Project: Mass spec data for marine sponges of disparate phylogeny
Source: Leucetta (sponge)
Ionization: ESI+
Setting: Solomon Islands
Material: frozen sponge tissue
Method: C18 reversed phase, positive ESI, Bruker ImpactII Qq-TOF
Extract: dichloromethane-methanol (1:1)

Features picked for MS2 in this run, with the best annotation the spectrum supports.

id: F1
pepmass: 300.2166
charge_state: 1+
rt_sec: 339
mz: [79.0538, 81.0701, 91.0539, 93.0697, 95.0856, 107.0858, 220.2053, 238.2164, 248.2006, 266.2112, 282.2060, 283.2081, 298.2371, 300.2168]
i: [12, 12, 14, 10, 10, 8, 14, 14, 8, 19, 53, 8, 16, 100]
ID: Ion formula C16H30NO4+; adduct and structure open.
Peak assignments: m/z 300.2168 C16H30NO4+ (precursor); m/z 282.2060 C16H28NO3+; m/z 238.2164 C15H28NO+; m/z 220.2053 C15H26N+; m/z 107.0858 C8H11+; m/z 95.0856 C7H11+; m/z 93.0697 C7H9+; m/z 91.0539 C7H7+; m/z 81.0701 C6H9+; m/z 79.0538 C6H7+

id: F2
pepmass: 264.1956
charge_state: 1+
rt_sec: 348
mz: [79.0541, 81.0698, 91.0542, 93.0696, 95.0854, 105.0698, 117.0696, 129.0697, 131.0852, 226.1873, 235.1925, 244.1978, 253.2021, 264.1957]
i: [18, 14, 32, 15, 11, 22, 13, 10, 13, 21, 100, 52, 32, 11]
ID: Ion formula C16H26NO2+; adduct and structure open.
Peak assignments: m/z 264.1957 C16H26NO2+ (precursor); m/z 129.0697 C10H9+; m/z 117.0696 C9H9+; m/z 105.0698 C8H9+; m/z 95.0854 C7H11+; m/z 93.0696 C7H9+; m/z 91.0542 C7H7+; m/z 81.0698 C6H9+; m/z 79.0541 C6H7+

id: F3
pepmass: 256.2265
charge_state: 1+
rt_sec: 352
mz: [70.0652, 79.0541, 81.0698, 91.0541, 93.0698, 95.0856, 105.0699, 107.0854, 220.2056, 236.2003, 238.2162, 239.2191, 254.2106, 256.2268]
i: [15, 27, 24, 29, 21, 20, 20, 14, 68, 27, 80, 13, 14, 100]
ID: Likely formula C15H29NO2 ([M+H]+, ion C15H30NO2+).
Peak assignments: m/z 256.2268 C15H30NO2+ (precursor); m/z 238.2162 C15H28NO+; m/z 220.2056 C15H26N+; m/z 107.0854 C8H11+; m/z 105.0699 C8H9+; m/z 95.0856 C7H11+; m/z 93.0698 C7H9+; m/z 91.0541 C7H7+; m/z 81.0698 C6H9+; m/z 79.0541 C6H7+; m/z 70.0652 C4H8N+

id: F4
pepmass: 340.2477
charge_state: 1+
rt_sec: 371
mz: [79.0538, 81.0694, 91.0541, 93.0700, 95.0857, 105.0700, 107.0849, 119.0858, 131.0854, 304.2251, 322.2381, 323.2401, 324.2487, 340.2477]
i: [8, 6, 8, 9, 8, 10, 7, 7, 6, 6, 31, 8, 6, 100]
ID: Likely formula C19H33NO4 ([M+H]+, ion C19H34NO4+).
Peak assignments: m/z 340.2477 C19H34NO4+ (precursor); m/z 322.2381 C19H32NO3+; m/z 304.2251 C19H30NO2+; m/z 119.0858 C9H11+; m/z 107.0849 C8H11+; m/z 105.0700 C8H9+; m/z 95.0857 C7H11+; m/z 93.0700 C7H9+; m/z 91.0541 C7H7+; m/z 81.0694 C6H9+; m/z 79.0538 C6H7+

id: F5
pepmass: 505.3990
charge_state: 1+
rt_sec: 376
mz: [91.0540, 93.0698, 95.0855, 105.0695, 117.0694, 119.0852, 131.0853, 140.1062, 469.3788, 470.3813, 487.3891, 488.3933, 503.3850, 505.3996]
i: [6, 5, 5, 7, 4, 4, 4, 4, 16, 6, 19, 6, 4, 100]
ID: Ion formula probably C30H53N2O4+.
Peak assignments: m/z 505.3996 C30H53N2O4+ (precursor); m/z 487.3891 C30H51N2O3+; m/z 469.3788 C30H49N2O2+; m/z 140.1062 C8H14NO+; m/z 119.0852 C9H11+; m/z 117.0694 C9H9+; m/z 105.0695 C8H9+; m/z 95.0855 C7H11+; m/z 93.0698 C7H9+; m/z 91.0540 C7H7+

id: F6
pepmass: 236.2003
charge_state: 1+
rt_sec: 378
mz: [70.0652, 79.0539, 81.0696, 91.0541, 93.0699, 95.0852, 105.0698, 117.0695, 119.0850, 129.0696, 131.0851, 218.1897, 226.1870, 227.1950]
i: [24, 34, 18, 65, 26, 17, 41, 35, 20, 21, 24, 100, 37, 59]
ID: Ion formula C15H26NO+; adduct and structure open.
Peak assignments: m/z 218.1897 C15H24N+; m/z 129.0696 C10H9+; m/z 119.0850 C9H11+; m/z 117.0695 C9H9+; m/z 105.0698 C8H9+; m/z 95.0852 C7H11+; m/z 93.0699 C7H9+; m/z 91.0541 C7H7+; m/z 81.0696 C6H9+; m/z 79.0539 C6H7+; m/z 70.0652 C4H8N+

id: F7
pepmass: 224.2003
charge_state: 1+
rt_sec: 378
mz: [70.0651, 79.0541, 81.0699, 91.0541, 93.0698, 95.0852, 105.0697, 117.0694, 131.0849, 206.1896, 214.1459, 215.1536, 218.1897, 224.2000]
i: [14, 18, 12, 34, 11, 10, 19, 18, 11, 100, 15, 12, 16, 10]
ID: Ion formula C14H26NO+; adduct and structure open.
Peak assignments: m/z 224.2000 C14H26NO+ (precursor); m/z 206.1896 C14H24N+; m/z 117.0694 C9H9+; m/z 105.0697 C8H9+; m/z 95.0852 C7H11+; m/z 93.0698 C7H9+; m/z 91.0541 C7H7+; m/z 81.0699 C6H9+; m/z 79.0541 C6H7+; m/z 70.0651 C4H8N+

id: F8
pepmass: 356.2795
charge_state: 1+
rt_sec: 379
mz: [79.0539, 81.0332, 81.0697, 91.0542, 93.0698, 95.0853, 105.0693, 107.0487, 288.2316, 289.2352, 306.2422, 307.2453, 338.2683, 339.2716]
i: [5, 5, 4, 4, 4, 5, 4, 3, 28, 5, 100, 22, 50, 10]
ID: Likely formula C20H37NO4 ([M+H]+, ion C20H38NO4+).
Peak assignments: m/z 338.2683 C20H36NO3+; m/z 306.2422 C19H32NO2+; m/z 288.2316 C19H30NO+; m/z 105.0693 C8H9+; m/z 95.0853 C7H11+; m/z 93.0698 C7H9+; m/z 91.0542 C7H7+; m/z 81.0332 C5H5O+; m/z 79.0539 C6H7+

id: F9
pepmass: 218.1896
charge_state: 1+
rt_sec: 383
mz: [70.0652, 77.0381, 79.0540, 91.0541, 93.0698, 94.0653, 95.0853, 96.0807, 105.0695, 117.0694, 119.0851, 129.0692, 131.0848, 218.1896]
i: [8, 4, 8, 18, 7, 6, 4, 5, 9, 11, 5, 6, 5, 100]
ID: Ion formula probably C15H24N+.
Peak assignments: m/z 218.1896 C15H24N+ (precursor); m/z 119.0851 C9H11+; m/z 117.0694 C9H9+; m/z 105.0695 C8H9+; m/z 96.0807 C6H10N+; m/z 95.0853 C7H11+; m/z 94.0653 C6H8N+; m/z 93.0698 C7H9+; m/z 91.0541 C7H7+; m/z 79.0540 C6H7+; m/z 77.0381 C6H5+; m/z 70.0652 C4H8N+

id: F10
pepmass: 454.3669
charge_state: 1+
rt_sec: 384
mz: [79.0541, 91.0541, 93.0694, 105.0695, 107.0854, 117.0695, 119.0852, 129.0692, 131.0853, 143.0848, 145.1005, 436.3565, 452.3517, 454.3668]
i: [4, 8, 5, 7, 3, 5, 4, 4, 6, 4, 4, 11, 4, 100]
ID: Ion formula C30H48NO2+; adduct and structure open.
Possible structures for C30H47NO2 [M+H]+ (probability): CCCCCC1CC2C3NCCCC3CC34C(O)C5C=CC6CC5(C)CC(O)(C6)C3CC24C1 (14%); CCCCC(C)CC(O)C=CC1C(O)CC2C=C(CCCCCNCc3ccccc3)CC21 (3%); other (83%)
Peak assignments: m/z 454.3668 C30H48NO2+ (precursor); m/z 436.3565 C30H46NO+; m/z 143.0848 C11H11+; m/z 129.0692 C10H9+; m/z 119.0852 C9H11+; m/z 117.0695 C9H9+; m/z 107.0854 C8H11+; m/z 105.0695 C8H9+; m/z 93.0694 C7H9+; m/z 91.0541 C7H7+; m/z 79.0541 C6H7+

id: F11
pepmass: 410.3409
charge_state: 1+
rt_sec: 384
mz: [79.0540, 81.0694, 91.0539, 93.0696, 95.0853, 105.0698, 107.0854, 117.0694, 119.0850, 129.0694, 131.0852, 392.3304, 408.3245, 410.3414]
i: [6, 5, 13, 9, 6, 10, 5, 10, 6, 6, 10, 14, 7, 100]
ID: Ion formula probably C28H44NO+.
Peak assignments: m/z 410.3414 C28H44NO+ (precursor); m/z 392.3304 C28H42N+; m/z 129.0694 C10H9+; m/z 119.0850 C9H11+; m/z 117.0694 C9H9+; m/z 107.0854 C8H11+; m/z 105.0698 C8H9+; m/z 95.0853 C7H11+; m/z 93.0696 C7H9+; m/z 91.0539 C7H7+; m/z 81.0694 C6H9+; m/z 79.0540 C6H7+

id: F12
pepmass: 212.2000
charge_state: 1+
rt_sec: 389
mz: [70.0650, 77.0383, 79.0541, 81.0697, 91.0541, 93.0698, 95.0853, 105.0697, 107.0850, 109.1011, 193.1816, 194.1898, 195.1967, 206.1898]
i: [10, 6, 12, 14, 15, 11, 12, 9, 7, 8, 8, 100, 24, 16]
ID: Likely formula C13H25NO ([M+H]+, ion C13H26NO+).
Possible structures for C13H25NO [M+H]+ (probability): CC(CN)C1CCC2C(O)CCCC12C (11%); other (89%)
Peak assignments: m/z 194.1898 C13H24N+; m/z 109.1011 C8H13+; m/z 107.0850 C8H11+; m/z 105.0697 C8H9+; m/z 95.0853 C7H11+; m/z 93.0698 C7H9+; m/z 91.0541 C7H7+; m/z 81.0697 C6H9+; m/z 79.0541 C6H7+; m/z 77.0383 C6H5+; m/z 70.0650 C4H8N+

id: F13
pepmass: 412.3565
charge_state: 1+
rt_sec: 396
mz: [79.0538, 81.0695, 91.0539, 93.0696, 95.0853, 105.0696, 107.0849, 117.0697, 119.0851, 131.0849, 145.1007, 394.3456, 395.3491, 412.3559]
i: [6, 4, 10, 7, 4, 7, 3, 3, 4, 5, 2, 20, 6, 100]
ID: Level 4: C28H45NO | [M+H]+.
Peak assignments: m/z 412.3559 C28H46NO+ (precursor); m/z 394.3456 C28H44N+; m/z 119.0851 C9H11+; m/z 117.0697 C9H9+; m/z 107.0849 C8H11+; m/z 105.0696 C8H9+; m/z 95.0853 C7H11+; m/z 93.0696 C7H9+; m/z 91.0539 C7H7+; m/z 81.0695 C6H9+; m/z 79.0538 C6H7+

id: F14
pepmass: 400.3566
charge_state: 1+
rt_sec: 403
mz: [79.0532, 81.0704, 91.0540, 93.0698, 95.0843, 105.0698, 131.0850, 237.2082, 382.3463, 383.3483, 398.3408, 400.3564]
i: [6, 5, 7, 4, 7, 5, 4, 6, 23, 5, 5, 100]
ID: Likely formula C27H45NO ([M+H]+, ion C27H46NO+). Likely class: Steroids and steroid derivatives.
Peak assignments: m/z 400.3564 C27H46NO+ (precursor); m/z 382.3463 C27H44N+; m/z 105.0698 C8H9+; m/z 95.0843 C7H11+; m/z 93.0698 C7H9+; m/z 91.0540 C7H7+; m/z 81.0704 C6H9+; m/z 79.0532 C6H7+

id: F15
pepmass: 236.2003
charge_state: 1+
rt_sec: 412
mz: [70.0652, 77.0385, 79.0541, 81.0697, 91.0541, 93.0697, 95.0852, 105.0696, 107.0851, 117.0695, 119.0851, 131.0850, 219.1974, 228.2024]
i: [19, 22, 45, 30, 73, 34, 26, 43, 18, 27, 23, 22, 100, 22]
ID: Ion formula C15H26NO+; adduct and structure open.
Peak assignments: m/z 119.0851 C9H11+; m/z 117.0695 C9H9+; m/z 107.0851 C8H11+; m/z 105.0696 C8H9+; m/z 95.0852 C7H11+; m/z 93.0697 C7H9+; m/z 91.0541 C7H7+; m/z 81.0697 C6H9+; m/z 79.0541 C6H7+; m/z 77.0385 C6H5+; m/z 70.0652 C4H8N+

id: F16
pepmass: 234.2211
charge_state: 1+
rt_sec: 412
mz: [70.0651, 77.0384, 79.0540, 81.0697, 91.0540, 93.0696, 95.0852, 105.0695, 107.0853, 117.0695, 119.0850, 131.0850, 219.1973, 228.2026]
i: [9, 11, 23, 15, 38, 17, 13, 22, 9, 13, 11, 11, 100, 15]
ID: Ion formula C16H28N+; adduct and structure open.
Peak assignments: m/z 119.0850 C9H11+; m/z 117.0695 C9H9+; m/z 107.0853 C8H11+; m/z 105.0695 C8H9+; m/z 95.0852 C7H11+; m/z 93.0696 C7H9+; m/z 91.0540 C7H7+; m/z 81.0697 C6H9+; m/z 79.0540 C6H7+; m/z 77.0384 C6H5+; m/z 70.0651 C4H8N+

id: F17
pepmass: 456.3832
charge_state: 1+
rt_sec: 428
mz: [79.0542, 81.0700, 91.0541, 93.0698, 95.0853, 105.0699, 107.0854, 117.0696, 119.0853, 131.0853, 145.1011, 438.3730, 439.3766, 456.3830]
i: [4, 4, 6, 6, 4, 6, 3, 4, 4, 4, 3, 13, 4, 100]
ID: Likely formula C30H49NO2 ([M+H]+, ion C30H50NO2+).
Peak assignments: m/z 456.3830 C30H50NO2+ (precursor); m/z 438.3730 C30H48NO+; m/z 119.0853 C9H11+; m/z 117.0696 C9H9+; m/z 107.0854 C8H11+; m/z 105.0699 C8H9+; m/z 95.0853 C7H11+; m/z 93.0698 C7H9+; m/z 91.0541 C7H7+; m/z 81.0700 C6H9+; m/z 79.0542 C6H7+

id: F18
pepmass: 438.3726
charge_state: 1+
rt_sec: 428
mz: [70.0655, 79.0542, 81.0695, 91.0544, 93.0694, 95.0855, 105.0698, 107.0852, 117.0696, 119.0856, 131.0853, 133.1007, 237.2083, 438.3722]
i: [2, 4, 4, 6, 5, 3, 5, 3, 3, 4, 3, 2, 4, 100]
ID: Ion formula probably C30H48NO+.
Peak assignments: m/z 438.3722 C30H48NO+ (precursor); m/z 119.0856 C9H11+; m/z 117.0696 C9H9+; m/z 107.0852 C8H11+; m/z 105.0698 C8H9+; m/z 95.0855 C7H11+; m/z 93.0694 C7H9+; m/z 91.0544 C7H7+; m/z 81.0695 C6H9+; m/z 79.0542 C6H7+; m/z 70.0655 C4H8N+

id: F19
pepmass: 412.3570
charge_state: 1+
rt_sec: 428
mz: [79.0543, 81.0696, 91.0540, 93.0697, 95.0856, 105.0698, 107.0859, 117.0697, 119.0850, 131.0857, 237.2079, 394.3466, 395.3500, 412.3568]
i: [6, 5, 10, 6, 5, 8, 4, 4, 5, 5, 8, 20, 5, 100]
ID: C28H46NO+ fits the precursor and fragments; [M+H]+ of C28H45NO. Structure not assigned.
Peak assignments: m/z 412.3568 C28H46NO+ (precursor); m/z 394.3466 C28H44N+; m/z 119.0850 C9H11+; m/z 117.0697 C9H9+; m/z 107.0859 C8H11+; m/z 105.0698 C8H9+; m/z 95.0856 C7H11+; m/z 93.0697 C7H9+; m/z 91.0540 C7H7+; m/z 81.0696 C6H9+; m/z 79.0543 C6H7+

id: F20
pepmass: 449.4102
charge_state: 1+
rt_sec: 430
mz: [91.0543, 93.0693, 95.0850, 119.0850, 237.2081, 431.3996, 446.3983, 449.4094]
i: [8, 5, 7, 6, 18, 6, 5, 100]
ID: Level 4: C28H52N2O2 | [M+H]+.
Peak assignments: m/z 449.4094 C28H53N2O2+ (precursor); m/z 431.3996 C28H51N2O+; m/z 119.0850 C9H11+; m/z 95.0850 C7H11+; m/z 93.0693 C7H9+; m/z 91.0543 C7H7+
